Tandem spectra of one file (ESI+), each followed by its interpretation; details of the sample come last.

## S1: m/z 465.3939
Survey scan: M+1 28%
intense, above 40% of base peak: 57.0708 [C4H9+] 71.0863 [C5H11+] 81.0706 [C6H9+] 83.0862 [C6H11+] 95.0861 [C7H11+] 109.1017 [C8H13+] 465.3945 [C29H53O4+ (precursor)]
moderate, 10-40%: 55.0551 [C4H7+] 67.0551 [C5H7+] 69.0707 [C5H9+] 85.1019 [C6H13+] 97.1017 [C7H13+] 107.0860 [C8H11+] 111.1173 [C8H15+] 121.1015 123.1172 127.1120 [C8H15O+] 135.1171 145.1226 [C8H17O2+]
faint, below 10%: 79.0549 [C6H7+] 85.0654 89.0604 93.0705 [C7H9+] 97.0653 99.0811 111.0808 [C7H11O+] 133.0864 137.1326 [C10H17+] 149.1328 [C11H17+] 155.1432 [C10H19O+] 163.1484 [C12H19+] 165.1643 183.1744 [C12H23O+] 191.1800 209.1904 265.2527
Identity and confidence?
Likely formula C29H54O5 ([M+H-H2O]+, ion C29H53O4+). Observed at 1048 s. Collision energy 27.5.

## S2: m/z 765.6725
intense, above 40% of base peak: 57.0708 [C4H9+] 67.0551 [C5H7+] 71.0863 [C5H11+] 81.0706 [C6H9+] 83.0863 [C6H11+] 93.0706 [C7H9+] 95.0861 [C7H11+] 109.1017 [C8H13+] 135.1172 467.4025 491.4011 [C30H53NO4+•] 578.5157 [C36H68NO4+]
moderate, 10-40%: 69.0707 [C5H9+] 72.0897 79.0550 [C6H7+] 82.0740 85.1019 [C6H13+] 96.0896 97.1018 [C7H13+] 98.1050 102.1283 [C6H16N+] 107.0861 [C8H11+] 110.1052 121.1016 123.1173 136.1204 137.1329 [C10H17+] 466.3975 468.4095 469.4175 470.4195 490.3994 492.4057 [C30H54NO4+] 509.3602 576.5023 [C36H66NO4+] 577.5118
Annotation?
Composition C46H89N2O6+; not identified further. Another ion of the same compound would help confirm this. Observed at 1003 s. Collision energy 27.5.

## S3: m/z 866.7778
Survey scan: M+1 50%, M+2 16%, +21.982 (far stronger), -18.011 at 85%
intense, above 40% of base peak: 67.0551 [C5H7+] 69.0707 [C5H9+] 81.0706 [C6H9+] 83.0863 [C6H11+] 95.0862 [C7H11+] 97.1017 [C7H13+] 109.1017 [C8H13+] 549.4887 [C35H65O4+] 575.5038 577.5184
moderate, 10-40%: 71.0863 [C5H11+] 85.1019 [C6H13+] 93.0706 [C7H9+] 96.0895 111.1173 [C8H15+] 121.1015 123.1172 135.1171 137.1328 [C10H17+] 149.1328 [C11H17+] 237.2213 265.2527 271.2267 311.2589 [C19H35O3+] 313.2740 339.2898 550.4906 551.5008 566.4855 567.4912 576.5081 578.5238 579.5267 592.5016 593.5080 603.5354
Annotation?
Composition C53H104NO7+; not identified further. Observed at 983 s. Collision energy 27.5.

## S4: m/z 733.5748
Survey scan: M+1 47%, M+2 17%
intense, above 40% of base peak: 57.0707 [C4H9+] 71.0863 [C5H11+] 81.0707 [C6H9+] 83.0862 [C6H11+] 89.0604 95.0860 [C7H11+] 96.9632 97.0654 [C6H9O+] 120.9957 181.0530 482.4292 510.4598 619.6895
moderate, 10-40%: 52.0686 99.9732 109.1018 [C8H13+] 118.8390 135.1166 247.9995 358.1917 [C20H31KO3+•] 379.3210 590.8582
Best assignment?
Tentative composition C43H82KO6+. Observed at 1056 s. Collision energy 27.5.

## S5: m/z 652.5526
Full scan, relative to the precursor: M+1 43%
intense, above 40% of base peak: 71.0499 [C4H7O+] 81.0706 [C6H9+] 95.0862 [C7H11+] 355.2848 [C21H39O4+] 407.3163 [C25H43O4+] 547.4730 [C35H63O4+]
moderate, 10-40%: 57.0708 [C4H9+] 67.0551 [C5H7+] 69.0707 [C5H9+] 71.0863 [C5H11+] 83.0863 [C6H11+] 85.1017 [C6H13+] 89.0603 93.0704 [C7H9+] 97.1017 [C7H13+] 109.1017 [C8H13+] 111.1173 [C8H15+] 121.1016 123.1172 135.1172 137.1328 [C10H17+] 149.1325 [C11H17+] 211.2059 [C14H27O+] 227.2009 [C14H27O2+] 263.2376 [C18H31O+] 381.3009 [C23H41O4+] 452.4109 [C28H54NO3+]
faint, below 10%: 107.0860 [C8H11+] 145.0866 [C7H13O3+] 147.1171 [C11H15+] 161.1327 [C12H17+] 163.1483 [C12H19+] 245.2271 [C18H29+] 339.2894 353.2696 [C21H37O4+] 409.3325 [C25H45O4+]
Annotation?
Composition C39H74NO6+; not identified further. Observed at 768 s. Collision energy 27.5.

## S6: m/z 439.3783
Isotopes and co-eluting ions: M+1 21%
intense, above 40% of base peak: 57.0708 [C4H9+] 71.0863 [C5H11+] 81.0706 [C6H9+] 85.1019 [C6H13+] 95.0861 [C7H11+]
moderate, 10-40%: 67.0551 [C5H7+] 69.0707 [C5H9+] 83.0862 [C6H11+] 97.1018 [C7H13+] 109.1017 [C8H13+] 123.1172 137.1328 [C10H17+] 155.1433 [C10H19O+] 439.3789 [C27H51O4+ (precursor)]
faint, below 10%: 53.0031 55.0551 59.0500 85.0655 89.0603 96.9625 99.1174 111.1173 [C8H15+] 127.1121 [C8H15O+] 133.0862 145.1225 173.1539 [C10H21O2+] 183.1748 [C12H23O+] 201.1850 211.2059 [C14H27O+] 229.2167 233.2114 371.1630
Which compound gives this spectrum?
Likely formula C27H52O5 ([M+H-H2O]+, ion C27H51O4+). Class: Glycerolipids. Observed at 1047 s. Collision energy 27.5.

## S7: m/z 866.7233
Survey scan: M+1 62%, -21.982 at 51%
intense, above 40% of base peak: 67.0551 [C5H7+] 71.0863 [C5H11+] 81.0706 [C6H9+] 83.0862 [C6H11+] 95.0861 [C7H11+] 109.1017 [C8H13+] 121.1016 577.5200 [C37H69O4+]
moderate, 10-40%: 69.0707 [C5H9+] 79.0550 [C6H7+] 85.1018 [C6H13+] 91.0548 [C7H7+] 93.0705 [C7H9+] 97.1017 [C7H13+] 105.0704 [C8H9+] 107.0860 [C8H11+] 111.1173 [C8H15+] 117.0703 [C9H9+] 119.0859 [C9H11+] 123.1172 131.0858 [C10H11+] 133.1015 [C10H13+] 135.1171 137.1328 [C10H17+] 145.1014 [C11H13+] 147.1170 [C11H15+] 149.1328 [C11H17+] 161.1327 [C12H17+] 285.2425 545.4573 [C35H61O4+] 547.4733 [C35H63O4+] 549.4886 [C35H65O4+] 551.5040 575.5043 [C37H67O4+] 592.5025 593.5060 [C36H67NO5+•]
What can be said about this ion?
Composition C55H96NO6+; not identified further. Class: Glycerolipids. Observed at 1044 s. Collision energy 27.5.

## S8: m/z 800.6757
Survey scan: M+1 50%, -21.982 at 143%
intense, above 40% of base peak: 161.1327 [C12H17+] 577.5200
moderate, 10-40%: 57.0708 [C4H9+] 67.0550 [C5H7+] 71.0863 [C5H11+] 81.0706 [C6H9+] 83.0862 [C6H11+] 95.0861 [C7H11+] 97.1018 [C7H13+] 109.1017 [C8H13+] 501.3950 [C30H54NaO4+] 527.4106 [C32H56NaO4+]
faint, below 10%: 69.0707 [C5H9+] 85.1018 [C6H13+] 93.0704 96.9654 105.0704 107.0860 111.1173 [C8H15+] 119.0859 [C9H11+] 121.1016 123.1172 135.1171 137.1327 149.1327 [C11H17+] 151.1485 163.1483 239.2375 247.2423 257.2116 262.2533 [C18H32N+] 265.2530 [C18H33O+] 526.4704 544.4802 600.5073 800.6849 [C48H91NNaO6+ (precursor)]
Which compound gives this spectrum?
Composition C48H91NNaO6+; not identified further. Another ion of the same compound would help confirm this. Observed at 1050 s. Collision energy 27.5.

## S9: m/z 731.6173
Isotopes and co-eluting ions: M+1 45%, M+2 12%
intense, above 40% of base peak: 731.6169 [C44H84NaO6+ (precursor)]
moderate, 10-40%: 57.0708 [C4H9+] 71.0863 [C5H11+] 95.0861 [C7H11+] 453.3947 467.4103 475.3768 [C28H52NaO4+] 537.4888
faint, below 10%: 67.0550 [C5H7+] 69.0706 [C5H9+] 81.0706 [C6H9+] 83.0862 [C6H11+] 85.1018 [C6H13+] 97.1018 [C7H13+] 99.1174 [C7H15+] 109.1017 [C8H13+] 111.1174 [C8H15+] 123.1172 137.1327 [C10H17+] 155.1432 [C10H19O+] 173.1543 [C10H21O2+] 183.1749 [C12H23O+] 211.2059 [C14H27O+] 225.2216 [C15H29O+] 239.2377 [C16H31O+] 439.3785 [C25H52NaO4+] 461.3604 481.4258 [C28H58NaO4+] 489.3923 [C29H54NaO4+] 495.4415 503.4078 [C30H56NaO4+] 509.4573 523.4731 531.4391 [C32H60NaO4+] 545.4552 [C33H62NaO4+] 559.4706 [C34H64NaO4+]
Best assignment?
Likely formula C44H84O6 ([M+Na]+, ion C44H84NaO6+). Class: Glycerolipids. Observed at 1087 s. Collision energy 27.5.

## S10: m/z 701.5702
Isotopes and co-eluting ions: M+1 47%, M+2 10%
intense, above 40% of base peak: 701.5704 [C42H78NaO6+ (precursor)]
moderate, 10-40%: 65.9138 397.3315 [C22H46NaO4+] 423.3480
faint, below 10%: 57.0708 [C4H9+] 69.0707 [C5H9+] 71.0863 [C5H11+] 77.9500 77.9524 81.0706 [C6H9+] 83.0863 [C6H11+] 95.0862 [C7H11+] 96.9649 97.1019 [C7H13+] 99.0812 [C6H11O+] 109.1018 [C8H13+] 123.1174 216.9234 218.9210 225.0430 226.9518 239.0958 241.0923 299.0627 301.0607 371.1645 409.3330 [C25H45O4+] 419.3138 [C24H44NaO4+] 431.3137 437.3641 [C27H49O4+] 445.3299 [C26H46NaO4+] 451.3787 [C26H52NaO4+] 459.3460 [C27H48NaO4+] 563.5049 577.5206 585.4856
Which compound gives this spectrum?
Tentative composition C42H78NaO6+. Observed at 948 s. Collision energy 27.5.

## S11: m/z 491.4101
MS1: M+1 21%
intense, above 40% of base peak: 67.0551 [C5H7+] 71.0863 [C5H11+] 81.0706 [C6H9+] 95.0861 [C7H11+]
moderate, 10-40%: 57.0708 [C4H9+] 69.0707 [C5H9+] 79.0550 [C6H7+] 83.0862 [C6H11+] 85.1018 [C6H13+] 93.0705 [C7H9+] 97.1017 [C7H13+] 107.0860 [C8H11+] 109.1016 [C8H13+] 121.1016 123.1172 135.1171 137.1327 [C10H17+] 155.1433 [C10H19O+] 173.1539 [C10H21O2+] 491.4102 [C31H55O4+ (precursor)]
faint, below 10%: 55.0551 [C4H7+] 85.0654 [C5H9O+] 91.0548 [C7H7+] 97.0654 [C6H9O+] 99.0810 [C6H11O+] 105.0703 111.1172 [C8H15+] 119.0860 [C9H11+] 133.1015 [C10H13+] 147.1170 [C11H15+] 149.1328 [C11H17+] 161.1326 [C12H17+] 163.1483 [C12H19+] 175.1485 [C13H19+] 233.2117 263.2375 [C18H31O+]
Identity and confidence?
Composition C31H55O4+; not identified further. Class: Glycerolipids. Observed at 1051 s. Collision energy 27.5.

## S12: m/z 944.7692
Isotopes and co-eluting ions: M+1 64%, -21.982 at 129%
intense, above 40% of base peak: 67.0550 [C5H7+] 81.0706 [C6H9+] 95.0861 [C7H11+] 109.1017 [C8H13+] 599.5042 [C39H67O4+]
moderate, 10-40%: 69.0706 [C5H9+] 79.0549 [C6H7+] 83.0862 [C6H11+] 91.0548 [C7H7+] 93.0705 [C7H9+] 97.1018 [C7H13+] 105.0704 [C8H9+] 107.0860 [C8H11+] 117.0703 [C9H9+] 119.0859 [C9H11+] 121.1016 123.1172 131.0858 [C10H11+] 133.1015 [C10H13+] 135.1171 137.1327 [C10H17+] 145.1014 [C11H13+] 147.1170 [C11H15+] 149.1327 [C11H17+] 159.1171 [C12H15+] 161.1327 [C12H17+] 163.1483 [C12H19+] 175.1484 [C13H19+] 263.2372 [C18H31O+] 337.2738 603.5354 645.5458 647.5054 [C43H67O4+]
faint, below 10%: 171.1171 [C13H15+] 173.1328 [C13H17+] 307.2633
Annotation?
Likely formula C61H98O6 ([M+NH4]+, ion C61H102NO6+). Observed at 1072 s. Collision energy 27.5.

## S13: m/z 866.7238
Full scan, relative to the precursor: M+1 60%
intense, above 40% of base peak: 67.0551 69.0707 71.0863 81.0706 83.0862 95.0861 [C7H11+] 109.1016 [C8H13+] 121.1016 521.4575 [C33H61O4+]
moderate, 10-40%: 79.0550 85.1019 91.0548 [C7H7+] 93.0705 [C7H9+] 97.1017 [C7H13+] 105.0704 [C8H9+] 107.0860 [C8H11+] 111.1173 [C8H15+] 117.0703 [C9H9+] 119.0859 [C9H11+] 123.1172 131.0858 [C10H11+] 133.1015 [C10H13+] 135.1171 137.1327 [C10H17+] 145.1014 [C11H13+] 147.1171 [C11H15+] 149.1328 [C11H17+] 159.1171 [C12H15+] 161.1327 [C12H17+] 171.1171 [C13H15+] 551.5044 575.5042 577.5197 593.5107
faint, below 10%: 173.1328 [C13H17+] 201.1641 [C15H21+]
Which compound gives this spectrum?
[M+NH4]+ of C55H92O6. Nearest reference: TG 52:7; the fit is partial. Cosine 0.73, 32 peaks. Observed at 1065 s. Collision energy 27.5.

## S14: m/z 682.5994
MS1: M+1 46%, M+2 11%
intense, above 40% of base peak: 71.0499 [C4H7O+] 383.3162 [C23H43O4+] 409.3320 [C25H45O4+] 577.5200 [C37H69O4+]
moderate, 10-40%: 57.0708 [C4H9+] 67.0550 [C5H7+] 69.0707 [C5H9+] 71.0863 [C5H11+] 81.0706 [C6H9+] 83.0862 [C6H11+] 85.1018 [C6H13+] 89.0604 95.0861 [C7H11+] 97.1018 [C7H13+] 109.1017 [C8H13+] 121.1016 135.1171 239.2372 [C16H31O+] 265.2530 [C18H33O+]
faint, below 10%: 55.0551 93.0704 107.0861 111.1173 [C8H15+] 123.1172 125.1329 137.1328 [C10H17+] 145.0862 149.1328 [C11H17+] 151.1484 153.1277 163.1483 165.1640 247.2425 [C18H31+]
Which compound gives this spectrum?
Likely formula C41H76O6 ([M+NH4]+, ion C41H80NO6+). Observed at 925 s. Collision energy 27.5.

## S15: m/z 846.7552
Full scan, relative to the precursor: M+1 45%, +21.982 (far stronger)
intense, above 40% of base peak: 67.0551 [C5H7+] 69.0707 [C5H9+] 81.0706 [C6H9+] 83.0862 [C6H11+] 95.0861 [C7H11+] 97.1018 [C7H13+] 109.1017 [C8H13+] 121.1016 123.1172 547.4729 [C35H63O4+] 548.4767 549.4832 575.4988
moderate, 10-40%: 65.9089 71.0863 [C5H11+] 82.0739 84.0896 85.1018 [C6H13+] 93.0705 [C7H9+] 96.0895 96.9642 107.0861 [C8H11+] 110.1051 111.1174 [C8H15+] 119.0859 [C9H11+] 133.1015 [C10H13+] 135.1171 137.1329 [C10H17+] 149.1329 [C11H17+] 201.1124 [C10H17O4+] 225.0433 237.2219 [C16H29O+] 239.0952 263.2007 573.4902 [C37H65O4+] 574.4922
Identity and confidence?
Likely formula C53H96O6 ([M+NH4]+, ion C53H100NO6+). Observed at 1093 s. Collision energy 27.5.

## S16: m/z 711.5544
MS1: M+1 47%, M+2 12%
intense, above 40% of base peak: 711.5541 [C43H76NaO6+ (precursor)]
moderate, 10-40%: 407.3162 409.3319 429.2982 [C25H42NaO4+] 431.3142 [C25H44NaO4+] 601.5200 623.5022 [C39H68NaO4+ (C4H8O2 lost)]
faint, below 10%: 57.0708 [C4H9+] 65.9229 67.0550 [C5H7+] 69.0706 [C5H9+] 71.0499 [C4H7O+] 71.0863 [C5H11+] 79.0591 79.0617 81.0705 [C6H9+] 83.0861 [C6H11+] 85.1018 [C6H13+] 89.0604 93.0705 [C7H9+] 95.0861 [C7H11+] 96.9642 97.1017 [C7H13+] 107.0861 [C8H11+] 109.1017 [C8H13+] 111.1174 [C8H15+] 121.1015 123.1172 135.1171 149.1328 [C11H17+] 226.9519 263.2373 [C18H31O+] 265.2533 [C18H33O+] 489.3963 [C31H53O4+] 511.3764 519.4418
What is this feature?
Tentative composition C43H76NaO6+. Observed at 846 s. Collision energy 27.5.

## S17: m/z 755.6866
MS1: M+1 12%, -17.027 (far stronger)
intense, above 40% of base peak: 57.0708 [C4H9+] 71.0863 [C5H11+] 81.0706 [C6H9+] 83.0862 [C6H11+] 85.1019 [C6H13+] 95.0861 [C7H11+] 97.1018 [C7H13+] 109.1016 [C8H13+]
moderate, 10-40%: 58.0741 67.0550 [C5H7+] 69.0707 [C5H9+] 72.0897 82.0739 84.0896 96.0895 110.1050 111.1172 [C8H15+] 121.1015 123.1171 124.1205 135.1172 454.3981 455.4006 456.4039 480.4130 481.4171 482.4221 [C29H56NO4+] 494.4296 495.4328 496.4362 509.4489 510.4529 [C31H60NO4+] 537.4802 538.4825 565.5109 566.5141
Annotation?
Composition C45H91N2O6+; not identified further. Another ion of the same compound would help confirm this. Observed at 1075 s. Collision energy 27.5.

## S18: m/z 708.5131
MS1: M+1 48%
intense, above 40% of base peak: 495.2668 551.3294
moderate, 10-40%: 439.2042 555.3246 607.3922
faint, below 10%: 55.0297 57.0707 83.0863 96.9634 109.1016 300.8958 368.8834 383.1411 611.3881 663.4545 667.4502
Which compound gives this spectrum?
Unknown. Observed at 693 s. Collision energy 27.5.

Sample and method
Organism or sample type: Homo sapiens
MS platform: Thermo Q Exactive Orbitrap
Sample metadata: extract: hexane phase (neutral lipids); material: adipose tissue; clinical group: healthy; sample source: Abdominal WAT; extraction phase: HEX; chromatography: Reversed phase; Thermo Accucore C18 (150 x 2.1mm,2.6um)
Study: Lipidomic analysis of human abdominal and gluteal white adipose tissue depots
